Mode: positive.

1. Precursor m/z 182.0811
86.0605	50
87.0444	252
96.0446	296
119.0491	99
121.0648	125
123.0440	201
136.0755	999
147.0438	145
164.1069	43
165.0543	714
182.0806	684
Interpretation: C9H11NO3, [M+H]+: Tyrosine or an isomer (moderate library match). NC(Cc1ccc(O)cc1)C(=O)O. Retention 1.0 min.
Peak formulas, by exact mass: 119.0491 = C8H7O+ loss of CH5NO2 | 123.0440 = C7H7O2+ loss of C2H5NO | 136.0755 = C8H10NO+ loss of CH2O2 | 147.0438 = C9H7O2+ loss of H2O + NH3 | 165.0543 = C9H9O3+ loss of NH3 | 182.0806 = C9H12NO3+ precursor

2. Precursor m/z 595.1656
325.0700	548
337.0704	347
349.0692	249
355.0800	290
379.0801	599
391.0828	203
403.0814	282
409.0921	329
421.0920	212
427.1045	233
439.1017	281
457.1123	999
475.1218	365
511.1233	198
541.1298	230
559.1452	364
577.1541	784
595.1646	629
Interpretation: C27H30O15, seen as [M+H]+. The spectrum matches Vicenin 2, O=c1cc(-c2ccc(O)cc2)oc2c(C3OC(CO)C(O)C(O)C3O)c(O)c(C3OC(CO)C(O)C(O)C3O)c(O)c12 (MSI level 2). The spectrum does not separate it from 5,7-dihydroxy-3-(4-hydroxyphenyl)-6,8-bis[3,4,5-trihydroxy-6-(hydroxymethyl)oxan-2-yl]chromen-4-one (O=c1c(-c2ccc(O)cc2)coc2c(C3OC(CO)C(O)C(O)C3O)c(O)c(C3OC(CO)C(O)C(O)C3O)c(O)c12). Retention 1.1 min.
Peak formulas, by exact mass: 325.0700 = C18H13O6+ | 337.0704 = C19H13O6+ | 355.0800 = C19H15O7+ | 457.1123 = C23H21O10+ | 475.1218 = C23H23O11+ | 511.1233 = C26H23O11+ loss of CH8O4 | 559.1452 = C27H27O13+ loss of 2 H2O | 577.1541 = C27H29O14+ loss of H2O | 595.1646 = C27H31O15+ precursor

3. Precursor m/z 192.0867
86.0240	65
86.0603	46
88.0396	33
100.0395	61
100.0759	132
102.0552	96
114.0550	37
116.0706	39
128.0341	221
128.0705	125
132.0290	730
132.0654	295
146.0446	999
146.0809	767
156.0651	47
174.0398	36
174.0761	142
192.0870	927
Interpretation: C7H14NO5+; most likely C7H13NO5 as [M+H]+. No structure assigned. (p = 0.99). Retention 0.9 min.
Chance of each structure for C7H13NO5 [M+H]+: 2-(3-hydroxypropylamino)butanedioic acid, O=C(O)CC(NCCCO)C(=O)O: 17% | 2-(carboxymethylamino)-4-hydroxypentanoic acid, CC(O)CC(NCC(=O)O)C(=O)O: 5% | something else: 78%
Peak formulas, by exact mass: 86.0240 = C3H4NO2+ | 86.0603 = C4H8NO+ | 100.0395 = C4H6NO2+ loss of C3H8O3 | 100.0759 = C5H10NO+ loss of C2H4O4 | 102.0552 = C4H8NO2+ loss of C3H6O3 | 128.0341 = C5H6NO3+ loss of C2H8O2 | 128.0705 = C6H10NO2+ loss of CH2O2 + H2O | 132.0290 = C4H6NO4+ loss of C3H8O | 132.0654 = C5H10NO3+ loss of C2H4O2 | 146.0446 = C5H8NO4+ loss of C2H6O | 146.0809 = C6H12NO3+ loss of CH2O2 | 156.0651 = C7H10NO3+ loss of 2 H2O | 174.0761 = C7H12NO4+ loss of H2O | 192.0870 = C7H14NO5+ precursor

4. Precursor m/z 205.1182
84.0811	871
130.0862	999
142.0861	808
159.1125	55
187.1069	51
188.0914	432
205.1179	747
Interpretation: C8H16N2O4, seen as [M+H]+. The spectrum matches CML - carboxymethyl lysine, NC(CCCCNCC(=O)O)C(=O)O (MSI level 2). Retention 0.8 min.
Peak formulas, by exact mass: 84.0811 = C5H10N+ | 130.0862 = C6H12NO2+ loss of C2H5NO2 | 142.0861 = C7H12NO2+ loss of CH5NO2 | 159.1125 = C7H15N2O2+ loss of CH2O2 | 187.1069 = C8H15N2O3+ loss of H2O | 188.0914 = C8H14NO4+ loss of NH3 | 205.1179 = C8H17N2O4+ precursor

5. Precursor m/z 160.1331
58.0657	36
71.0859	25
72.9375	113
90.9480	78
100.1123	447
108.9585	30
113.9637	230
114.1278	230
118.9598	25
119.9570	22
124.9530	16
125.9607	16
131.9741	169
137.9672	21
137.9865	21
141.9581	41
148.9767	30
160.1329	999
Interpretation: Ion formula C8H18NO2+; adduct and structure open. (p = 1.00). Retention 2.0 min.
Peak formulas, by exact mass: 58.0657 = C3H8N+ | 71.0859 = C5H11+ loss of C3H7NO2 | 100.1123 = C6H14N+ loss of C2H4O2 | 114.1278 = C7H16N+ loss of CH2O2 | 160.1329 = C8H18NO2+ precursor

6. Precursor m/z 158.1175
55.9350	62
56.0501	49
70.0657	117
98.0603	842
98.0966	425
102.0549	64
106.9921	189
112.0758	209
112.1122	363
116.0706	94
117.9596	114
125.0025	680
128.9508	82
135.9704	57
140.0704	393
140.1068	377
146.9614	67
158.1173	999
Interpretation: Ion formula C8H16NO2+; adduct and structure open. (p = 0.98). Retention 1.4 min.
Peak formulas, by exact mass: 56.0501 = C3H6N+ | 70.0657 = C4H8N+ loss of C4H8O2 | 98.0603 = C5H8NO+ loss of C3H8O | 98.0966 = C6H12N+ loss of C2H4O2 | 102.0549 = C4H8NO2+ loss of C4H8 | 112.0758 = C6H10NO+ loss of C2H6O | 112.1122 = C7H14N+ loss of CH2O2 | 116.0706 = C5H10NO2+ loss of C3H6 | 140.1068 = C8H14NO+ loss of H2O | 158.1173 = C8H16NO2+ precursor

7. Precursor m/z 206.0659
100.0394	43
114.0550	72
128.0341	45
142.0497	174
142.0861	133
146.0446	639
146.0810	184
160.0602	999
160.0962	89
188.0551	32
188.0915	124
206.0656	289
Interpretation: C7H12NO6+; most likely C7H11NO6 as [M+H]+. No structure assigned. Class: Carboxylic acids and derivatives. (p = 1.00). Retention 1.1 min.
Peak formulas, by exact mass: 100.0394 = C4H6NO2+ | 114.0550 = C5H8NO2+ loss of C2H4O4 | 128.0341 = C5H6NO3+ loss of C2H6O3 | 142.0497 = C6H8NO3+ loss of CH2O2 + H2O | 146.0446 = C5H8NO4+ loss of C2H4O2 | 160.0602 = C6H10NO4+ loss of CH2O2 | 206.0656 = C7H12NO6+ precursor

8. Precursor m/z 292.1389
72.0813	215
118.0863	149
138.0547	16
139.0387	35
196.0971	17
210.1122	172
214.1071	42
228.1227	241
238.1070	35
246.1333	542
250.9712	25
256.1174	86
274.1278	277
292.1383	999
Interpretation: C12H22NO7+; most likely C12H21NO7 as [M+H]+. No structure assigned. (p = 0.96). Retention 2.0 min.
Chance of each structure for C12H21NO7 [M+H]+: CC(C)C(NC(=O)C1(O)CC(O)C(O)C(O)C1)C(=O)O (in silico): 20% | something else: 80%
Peak formulas, by exact mass: 72.0813 = C4H10N+ | 118.0863 = C5H12NO2+ | 139.0387 = C7H7O3+ | 210.1122 = C11H16NO3+ loss of CH6O4 | 214.1071 = C10H16NO4+ loss of C2H6O3 | 228.1227 = C11H18NO4+ loss of CH2O2 + H2O | 238.1070 = C12H16NO4+ loss of 3 H2O | 246.1333 = C11H20NO5+ loss of CH2O2 | 256.1174 = C12H18NO5+ loss of 2 H2O | 274.1278 = C12H20NO6+ loss of H2O | 292.1383 = C12H22NO7+ precursor

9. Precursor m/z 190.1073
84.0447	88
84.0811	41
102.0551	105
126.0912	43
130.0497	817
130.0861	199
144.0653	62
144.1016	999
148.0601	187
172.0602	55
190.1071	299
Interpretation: Ion formula C8H16NO4+; adduct and structure open. (p = 1.00). Retention 1.1 min.
Peak formulas, by exact mass: 84.0447 = C4H6NO+ | 84.0811 = C5H10N+ | 102.0551 = C4H8NO2+ loss of C4H8O2 | 126.0912 = C7H12NO+ loss of CH2O2 + H2O | 130.0497 = C5H8NO3+ loss of C3H8O | 130.0861 = C6H12NO2+ loss of C2H4O2 | 144.0653 = C6H10NO3+ loss of C2H6O | 144.1016 = C7H14NO2+ loss of CH2O2 | 148.0601 = C5H10NO4+ loss of C3H6 | 190.1071 = C8H16NO4+ precursor

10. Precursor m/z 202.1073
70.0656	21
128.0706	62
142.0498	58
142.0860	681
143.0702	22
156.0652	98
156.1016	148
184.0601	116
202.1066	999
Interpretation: Ion formula C9H16NO4+; adduct and structure open. (p = 1.00). Retention 1.0 min.
Peak formulas, by exact mass: 128.0706 = C6H10NO2+ loss of C3H6O2 | 142.0498 = C6H8NO3+ loss of C3H8O | 142.0860 = C7H12NO2+ loss of C2H4O2 | 156.0652 = C7H10NO3+ loss of C2H6O | 156.1016 = C8H14NO2+ loss of CH2O2 | 202.1066 = C9H16NO4+ precursor

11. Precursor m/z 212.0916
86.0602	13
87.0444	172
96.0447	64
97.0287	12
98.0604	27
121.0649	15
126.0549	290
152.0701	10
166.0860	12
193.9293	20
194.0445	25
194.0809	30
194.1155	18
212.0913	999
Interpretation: C10H14NO4+; most likely C10H13NO4 as [M+H]+. No structure assigned. (p = 0.88). Retention 1.4 min.
Chance of each structure for C10H13NO4 [M+H]+: 4-(3-hydroxy-2-methyl-4-oxo-1-pyridinyl)butanoic acid, Cc1c(O)c(=O)ccn1CCCC(=O)O: 12% | 4-[5-hydroxy-2-(hydroxymethyl)pyridin-1-ium-1-yl]butanoate, O=C([O-])CCC[n+]1cc(O)ccc1CO: 4% | something else: 84%
Peak formulas, by exact mass: 86.0602 = C4H8NO+ | 87.0444 = C4H7O2+ | 96.0447 = C5H6NO+ | 97.0287 = C5H5O2+ | 98.0604 = C5H8NO+ | 121.0649 = C8H9O+ loss of C2H5NO3 | 126.0549 = C6H8NO2+ loss of C4H6O2 | 166.0860 = C9H12NO2+ loss of CH2O2 | 194.0809 = C10H12NO3+ loss of H2O | 212.0913 = C10H14NO4+ precursor

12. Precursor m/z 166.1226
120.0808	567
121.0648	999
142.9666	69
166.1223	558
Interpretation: Ion formula C10H16NO+; adduct and structure open. (p = 1.00). Retention 1.1 min.
Peak formulas, by exact mass: 120.0808 = C8H10N+ loss of C2H6O | 121.0648 = C8H9O+ loss of C2H7N | 166.1223 = C10H16NO+ precursor

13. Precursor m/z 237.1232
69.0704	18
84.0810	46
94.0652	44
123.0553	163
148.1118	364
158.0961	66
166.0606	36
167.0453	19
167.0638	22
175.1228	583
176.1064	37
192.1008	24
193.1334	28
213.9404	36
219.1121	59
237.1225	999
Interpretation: C12H17N2O3+; most likely C12H16N2O3 as [M+H]+. No structure assigned. (p = 0.72). Retention 1.8 min.
Peak formulas, by exact mass: 84.0810 = C5H10N+ | 94.0652 = C6H8N+ | 123.0553 = C6H7N2O+ | 148.1118 = C10H14N+ loss of C2H3NO3 | 158.0961 = C11H12N+ loss of CH5NO3 | 175.1228 = C11H15N2+ loss of CH2O3 | 176.1064 = C11H14NO+ loss of CH3NO2 | 192.1008 = C11H14NO2+ loss of CH3NO | 193.1334 = C11H17N2O+ loss of CO2 | 219.1121 = C12H15N2O2+ loss of H2O | 237.1225 = C12H17N2O3+ precursor

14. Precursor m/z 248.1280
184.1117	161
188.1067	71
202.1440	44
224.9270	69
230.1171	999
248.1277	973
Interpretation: C14H18NO3+; most likely C14H17NO3 as [M+H]+. No structure assigned. (p = 0.90). Retention 2.0 min.
Peak formulas, by exact mass: 184.1117 = C13H14N+ loss of CH2O2 + H2O | 188.1067 = C12H14NO+ loss of C2H4O2 | 230.1171 = C14H16NO2+ loss of H2O | 248.1277 = C14H18NO3+ precursor

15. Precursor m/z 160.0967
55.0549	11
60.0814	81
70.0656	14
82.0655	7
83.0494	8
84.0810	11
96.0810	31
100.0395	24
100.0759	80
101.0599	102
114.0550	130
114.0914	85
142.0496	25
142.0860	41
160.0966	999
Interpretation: C7H14NO3+; most likely C7H13NO3 as [M+H]+. No structure assigned. (p = 0.94). Retention 0.9 min.
Peak formulas, by exact mass: 55.0549 = C4H7+ | 60.0814 = C3H10N+ | 70.0656 = C4H8N+ loss of C3H6O3 | 82.0655 = C5H8N+ loss of C2H6O3 | 83.0494 = C5H7O+ loss of C2H7NO2 | 84.0810 = C5H10N+ loss of C2H4O3 | 96.0810 = C6H10N+ loss of CH2O2 + H2O | 100.0395 = C4H6NO2+ loss of C3H8O | 100.0759 = C5H10NO+ loss of C2H4O2 | 101.0599 = C5H9O2+ loss of C2H5NO | 114.0550 = C5H8NO2+ loss of C2H6O | 114.0914 = C6H12NO+ loss of CH2O2 | 142.0860 = C7H12NO2+ loss of H2O | 160.0966 = C7H14NO3+ precursor

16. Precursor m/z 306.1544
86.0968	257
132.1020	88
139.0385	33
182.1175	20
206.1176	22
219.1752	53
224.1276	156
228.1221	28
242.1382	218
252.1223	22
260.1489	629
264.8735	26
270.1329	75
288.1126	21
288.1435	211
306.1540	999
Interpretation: C13H24NO7+; most likely C13H23NO7 as [M+H]+. No structure assigned. Class: Carboxylic acids and derivatives. (p = 0.84). Retention 4.2 min.
Chance of each structure for C13H23NO7 [M+H]+: CCC(C)C(NC(=O)C1(O)CC(O)C(O)C(O)C1)C(=O)O: 21% | CC(C)CC(NC(=O)C1(O)CC(O)C(O)C(O)C1)C(=O)O (in silico): 5% | something else: 74%
Peak formulas, by exact mass: 86.0968 = C5H12N+ | 132.1020 = C6H14NO2+ | 139.0385 = C7H7O3+ | 224.1276 = C12H18NO3+ loss of CH6O4 | 228.1221 = C11H18NO4+ loss of C2H6O3 | 242.1382 = C12H20NO4+ loss of CH2O2 + H2O | 260.1489 = C12H22NO5+ loss of CH2O2 | 270.1329 = C13H20NO5+ loss of 2 H2O | 288.1435 = C13H22NO6+ loss of H2O | 306.1540 = C13H24NO7+ precursor

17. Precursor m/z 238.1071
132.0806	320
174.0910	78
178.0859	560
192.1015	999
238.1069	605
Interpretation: C12H16NO4+; most likely C12H15NO4 as [M+H]+. No structure assigned. Class: Carboxylic acids and derivatives. (p = 1.00). Retention 1.7 min.
Chance of each structure for C12H15NO4 [M+H]+: 2-(2-carboxyethylamino)-3-phenylpropanoic acid, O=C(O)CCNC(Cc1ccccc1)C(=O)O (in silico): 22% | something else: 78%
Peak formulas, by exact mass: 132.0806 = C9H10N+ | 174.0910 = C11H12NO+ loss of CH2O2 + H2O | 178.0859 = C10H12NO2+ loss of C2H4O2 | 192.1015 = C11H14NO2+ loss of CH2O2 | 238.1069 = C12H16NO4+ precursor

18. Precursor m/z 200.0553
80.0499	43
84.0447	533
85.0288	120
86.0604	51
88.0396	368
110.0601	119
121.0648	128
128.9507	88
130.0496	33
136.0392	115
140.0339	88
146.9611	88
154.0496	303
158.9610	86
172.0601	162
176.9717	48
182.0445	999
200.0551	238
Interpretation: Ion formula C8H10NO5+; adduct and structure open. Class: Carboxylic acids and derivatives. (p = 0.99). Retention 1.5 min.
Peak formulas, by exact mass: 80.0499 = C5H6N+ | 84.0447 = C4H6NO+ | 85.0288 = C4H5O2+ | 86.0604 = C4H8NO+ | 88.0396 = C3H6NO2+ | 110.0601 = C6H8NO+ loss of C2H2O4 | 136.0392 = C7H6NO2+ loss of CH2O2 + H2O | 140.0339 = C6H6NO3+ loss of C2H4O2 | 154.0496 = C7H8NO3+ loss of CH2O2 | 172.0601 = C7H10NO4+ loss of CO | 182.0445 = C8H8NO4+ loss of H2O | 200.0551 = C8H10NO5+ precursor

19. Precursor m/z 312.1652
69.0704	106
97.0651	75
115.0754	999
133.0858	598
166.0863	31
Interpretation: C12H26NO8+; most likely C12H22O8 as [M+NH4]+. No structure assigned. (p = 0.98). Retention 1.8 min.
Peak formulas, by exact mass: 69.0704 = C5H9+ | 97.0651 = C6H9O+ | 115.0754 = C6H11O2+ | 133.0858 = C6H13O3+

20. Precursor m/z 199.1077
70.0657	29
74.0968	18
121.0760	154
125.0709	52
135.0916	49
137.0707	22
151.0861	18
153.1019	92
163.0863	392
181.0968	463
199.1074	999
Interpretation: C9H15N2O3+; most likely C9H14N2O3 as [M+H]+. No structure assigned. (p = 0.99). Retention 1.4 min.
Chance of each structure for C9H14N2O3 [M+H]+: 2-Methyl-3-(2',3',4'-trihydroxybutyl)pyrazine, Cc1nccnc1CC(O)C(O)CO: 26% | 4-(6-methylpyrazin-2-yl)butane-1,2,3-triol, Cc1cncc(CC(O)C(O)CO)n1: 22% | something else: 52%
Peak formulas, by exact mass: 70.0657 = C4H8N+ | 121.0760 = C7H9N2+ loss of C2H6O3 | 125.0709 = C6H9N2O+ loss of C3H6O2 | 135.0916 = C8H11N2+ loss of CH2O2 + H2O | 137.0707 = C7H9N2O+ loss of C2H6O2 | 153.1019 = C8H13N2O+ loss of CH2O2 | 163.0863 = C9H11N2O+ loss of 2 H2O | 181.0968 = C9H13N2O2+ loss of H2O | 199.1074 = C9H15N2O3+ precursor

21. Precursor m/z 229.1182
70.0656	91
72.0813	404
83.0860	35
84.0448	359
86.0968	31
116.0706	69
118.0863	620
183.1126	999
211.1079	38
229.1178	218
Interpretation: Ion formula C10H17N2O4+; adduct and structure open. Class: Carboxylic acids and derivatives. (p = 1.00). Retention 2.2 min.
Chance of each structure for C10H16N2O4 [M+H]+: Pyroglutamylvaline, CC(C)C(NC(=O)C1CCC(=O)N1)C(=O)O: 29% | 3-(3,6-dioxo-5-propan-2-ylpiperazin-2-yl)propanoic acid, CC(C)C1NC(=O)C(CCC(=O)O)NC1=O: 7% | something else: 64%
Peak formulas, by exact mass: 70.0656 = C4H8N+ | 72.0813 = C4H10N+ | 84.0448 = C4H6NO+ | 116.0706 = C5H10NO2+ | 118.0863 = C5H12NO2+ | 183.1126 = C9H15N2O2+ loss of CH2O2 | 229.1178 = C10H17N2O4+ precursor

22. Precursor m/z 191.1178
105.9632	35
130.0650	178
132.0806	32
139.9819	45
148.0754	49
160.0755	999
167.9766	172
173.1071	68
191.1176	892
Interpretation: Putatively alline (C11H14N2O, [M+H]+): CN1CCC2(O)c3ccccc3NC12. Retention 1.6 min.
Peak formulas, by exact mass: 130.0650 = C9H8N+ loss of C2H7NO | 132.0806 = C9H10N+ loss of C2H5NO | 148.0754 = C9H10NO+ loss of C2H5N | 160.0755 = C10H10NO+ loss of CH5N | 173.1071 = C11H13N2+ loss of H2O | 191.1176 = C11H15N2O+ precursor

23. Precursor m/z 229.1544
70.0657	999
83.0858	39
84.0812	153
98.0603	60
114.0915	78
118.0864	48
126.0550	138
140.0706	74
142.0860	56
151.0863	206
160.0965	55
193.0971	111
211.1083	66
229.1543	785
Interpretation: C11H21N2O3+; most likely C11H20N2O3 as [M+H]+. No structure assigned. Class: Carboxylic acids and derivatives. (p = 0.99). Retention 1.6 min.
Chance of each structure for C11H20N2O3 [M+H]+: 3-methyl-2-[(2-pyrrolidin-2-ylacetyl)amino]butanoic acid, CC(C)C(NC(=O)CC1CCCN1)C(=O)O: 45% | Pro-ile, CCC(C)C(NC(=O)C1CCCN1)C(=O)O: 5% | something else: 50%
Peak formulas, by exact mass: 70.0657 = C4H8N+ | 84.0812 = C5H10N+ | 98.0603 = C5H8NO+ | 114.0915 = C6H12NO+ | 118.0864 = C5H12NO2+ | 126.0550 = C6H8NO2+ | 140.0706 = C7H10NO2+ loss of C4H11NO | 142.0860 = C7H12NO2+ loss of C4H9NO | 151.0863 = C8H11N2O+ loss of C3H10O2 | 160.0965 = C7H14NO3+ loss of C4H7N | 229.1543 = C11H21N2O3+ precursor

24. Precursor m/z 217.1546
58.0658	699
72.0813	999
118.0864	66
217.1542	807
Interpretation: C10H21N2O3+; most likely C10H20N2O3 as [M+H]+. No structure assigned. (p = 0.98). Retention 1.4 min.
Peak formulas, by exact mass: 58.0658 = C3H8N+ | 72.0813 = C4H10N+ | 118.0864 = C5H12NO2+ loss of C5H9NO | 217.1542 = C10H21N2O3+ precursor

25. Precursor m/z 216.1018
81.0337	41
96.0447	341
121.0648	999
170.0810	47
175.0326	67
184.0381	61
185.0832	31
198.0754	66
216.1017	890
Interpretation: C13H14NO2+; most likely C13H13NO2 as [M+H]+. No structure assigned. (p = 0.77). Retention 1.8 min.
Peak formulas, by exact mass: 81.0337 = C5H5O+ | 96.0447 = C5H6NO+ | 121.0648 = C8H9O+ loss of C5H5NO | 216.1017 = C13H14NO2+ precursor

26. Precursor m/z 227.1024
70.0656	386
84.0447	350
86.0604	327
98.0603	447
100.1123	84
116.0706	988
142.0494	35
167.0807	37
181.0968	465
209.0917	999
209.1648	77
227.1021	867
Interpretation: Ion formula C10H15N2O4+; adduct and structure open. (p = 1.00). Retention 1.5 min.
Peak formulas, by exact mass: 70.0656 = C4H8N+ | 84.0447 = C4H6NO+ | 86.0604 = C4H8NO+ | 98.0603 = C5H8NO+ | 116.0706 = C5H10NO2+ | 181.0968 = C9H13N2O2+ loss of CH2O2 | 209.0917 = C10H13N2O3+ loss of H2O | 227.1021 = C10H15N2O4+ precursor

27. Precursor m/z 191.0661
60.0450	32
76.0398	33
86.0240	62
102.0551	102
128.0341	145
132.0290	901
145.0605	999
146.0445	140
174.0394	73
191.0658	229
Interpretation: C6H11N2O5+; most likely C6H10N2O5 as [M+H]+. No structure assigned. (p = 0.98). Retention 0.9 min.
Chance of each structure for C6H10N2O5 [M+H]+: 4-amino-2-(carboxymethylamino)-4-oxobutanoic acid, NC(=O)CC(NCC(=O)O)C(=O)O (in silico): 19% | something else: 81%
Peak formulas, by exact mass: 86.0240 = C3H4NO2+ | 102.0551 = C4H8NO2+ loss of C2H3NO3 | 128.0341 = C5H6NO3+ loss of CH5NO2 | 132.0290 = C4H6NO4+ loss of C2H5NO | 145.0605 = C5H9N2O3+ loss of CH2O2 | 146.0445 = C5H8NO4+ loss of CH3NO | 174.0394 = C6H8NO5+ loss of NH3 | 191.0658 = C6H11N2O5+ precursor

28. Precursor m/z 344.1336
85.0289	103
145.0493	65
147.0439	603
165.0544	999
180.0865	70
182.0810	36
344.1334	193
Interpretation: C15H22NO8+; most likely C15H18O8 as [M+NH4]+. No structure assigned. (p = 1.00). Retention 3.3 min.
Chance of each structure for C15H18O8 [M+NH4]+: O=C(O)C=Cc1ccc(OC2OC(CO)C(O)C(O)C2O)cc1: 30% | Coumaroyl Hexoside, O=C(C=Cc1ccc(O)cc1)OC1OC(CO)C(O)C(O)C1O: 8% | O=C(O)C=Cc1ccccc1OC1OC(CO)C(O)C(O)C1O: 5% | something else: 57%
Peak formulas, by exact mass: 85.0289 = C4H5O2+ | 145.0493 = C6H9O4+ | 147.0439 = C9H7O2+ | 165.0544 = C9H9O3+ | 180.0865 = C6H14NO5+ | 344.1334 = C15H22NO8+ precursor

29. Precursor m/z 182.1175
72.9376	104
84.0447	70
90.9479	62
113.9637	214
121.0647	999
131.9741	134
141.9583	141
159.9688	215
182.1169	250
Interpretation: Ion formula C10H16NO2+; adduct and structure open. (p = 0.96). Retention 1.6 min.
Peak formulas, by exact mass: 84.0447 = C4H6NO+ loss of C6H10O | 121.0647 = C8H9O+ loss of C2H7NO | 182.1169 = C10H16NO2+ precursor

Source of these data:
Source: Solanum
Acquired on: Q Exactive Plus
Preparation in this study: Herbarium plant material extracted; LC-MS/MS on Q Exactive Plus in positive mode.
Material: herbarium plant specimen
Method: positive mode, Q Exactive Plus
Study: RFA Herbarium Solanum samples 2018
Tags: Solanum, Herbarium
Repository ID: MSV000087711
